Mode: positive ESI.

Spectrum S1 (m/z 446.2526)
67.0542:2 85.0646:3[C5H9O+] 95.0853:2 113.0594:3[C6H9O2+] 147.1165:2 174.0547:2 186.0545:2 188.0702:4[C11H10NO2+] 198.0545:5[C12H8NO2+] 212.0702:2 254.1167:2 266.1171:2 267.1741:2 268.1325:6[C17H18NO2+] 269.1896:2 280.1326:4 282.1483:4[C18H20NO2+] 285.1842:21[C19H25O2+] 286.1875:6 294.1486:3 322.1428:2 364.2260:25[C24H30NO2+ (loss of CH6O4)] 365.2293:3 369.2410:4[C24H33O3+ (loss of CH3NO3)] 374.2104:8[C25H28NO2+ (loss of H8O4)] 382.2366:7[C24H32NO3+ (loss of CH2O2 + H2O)] 392.2208:48[C25H30NO3+ (loss of 3 H2O)] 393.2245:7 409.2726:6 410.2311:39[C25H32NO4+ (loss of 2 H2O)] 410.2739:2 411.2354:6 427.2826:8 428.2414:73[C25H34NO5+ (loss of H2O)] 429.2463:12 446.2518:100[C25H36NO6+ (precursor)]
Call: Composition C25H36NO6+; not identified further. (p = 0.97). Retention 355 s.

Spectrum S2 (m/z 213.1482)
55.0544:7[C4H7+] 57.0337:10[C3H5O+] 57.0701:12[C4H9+] 67.0542:73[C5H7+] 69.0698:21[C5H9+] 71.0491:7[C4H7O+] 79.0541:22[C6H7+] 81.0334:4 81.0697:100[C6H9+] 83.0490:10[C5H7O+] 83.0854:25[C6H11+] 85.0646:10[C5H9O+] 91.0541:12[C7H7+] 93.0697:74[C7H9+] 95.0490:6[C6H7O+] 95.0853:28[C7H11+] 97.0646:20[C6H9O+] 97.1009:4 99.0802:7[C6H11O+] 105.0697:5[C8H9+] 107.0853:39[C8H11+] 109.0646:3 109.1010:8[C8H13+] 111.0802:15[C7H11O+] 117.0696:12[C9H9+ (loss of C3H12O3)] 121.1009:29 123.1165:4 131.0853:12[C10H11+ (loss of C2H10O3)] 133.1010:17 135.1166:26[C10H15+ (loss of C2H6O3)] 149.1322:95[C11H17+ (loss of CH2O2 + H2O)] 150.1356:5 159.1165:36[C12H15+ (loss of 3 H2O)] 172.0965:23 177.1271:19[C12H17O+ (loss of 2 H2O)] 195.1377:24[C12H19O2+ (loss of H2O)]
Call: Composition C12H21O3+; not identified further. (p = 1.00). Retention 355 s.

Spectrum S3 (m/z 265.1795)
55.0544:10[C4H7+] 67.0542:31[C5H7+] 69.0698:29[C5H9+] 79.0541:20[C6H7+] 81.0697:39[C6H9+] 91.0540:24[C7H7+] 93.0697:53[C7H9+] 95.0853:38[C7H11+] 101.0595:9 105.0697:18[C8H9+] 107.0853:21[C8H11+] 109.1010:26[C8H13+] 111.0439:9[C6H7O2+] 117.0696:15[C9H9+] 119.0853:100[C9H11+] 121.1009:31 123.1165:9[C9H15+] 129.0544:8 131.0853:43[C10H11+] 133.1009:23 135.1166:9[C10H15+] 137.0958:21 139.0750:7 145.1009:28[C11H13+] 147.0800:12 147.1165:7[C11H15+] 159.1165:29[C12H15+] 165.0907:30 173.1321:24[C13H17+ (loss of C3H8O3)] 177.0907:10 187.1476:9[C14H19+ (loss of C2H6O3)] 201.1634:67[C15H21+ (loss of CH2O2 + H2O)] 211.1476:9[C16H19+ (loss of 3 H2O)] 229.1582:12[C16H21O+ (loss of 2 H2O)] 247.1687:21[C16H23O2+ (loss of H2O)] 265.1792:19[C16H25O3+ (precursor)]
Call: Level 3: related to the [M+H]+ ion of Oxandrolone, CC12COC(=O)CC1CCC1C2CCC2(C)C1CCC2(C)O, with -C3H6 (-42.0470 Da). So [M+H]+ of C16H24O3. The scaffold is a hypothesis. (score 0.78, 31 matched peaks). Retention 356 s.

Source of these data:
Source: Alternaria
MS platform: Q Exactive
Run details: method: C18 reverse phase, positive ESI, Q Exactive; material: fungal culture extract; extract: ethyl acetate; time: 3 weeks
Study: Chemical and Genetic Fungal Diversity
Tags: LCMS, ALTERNARIA
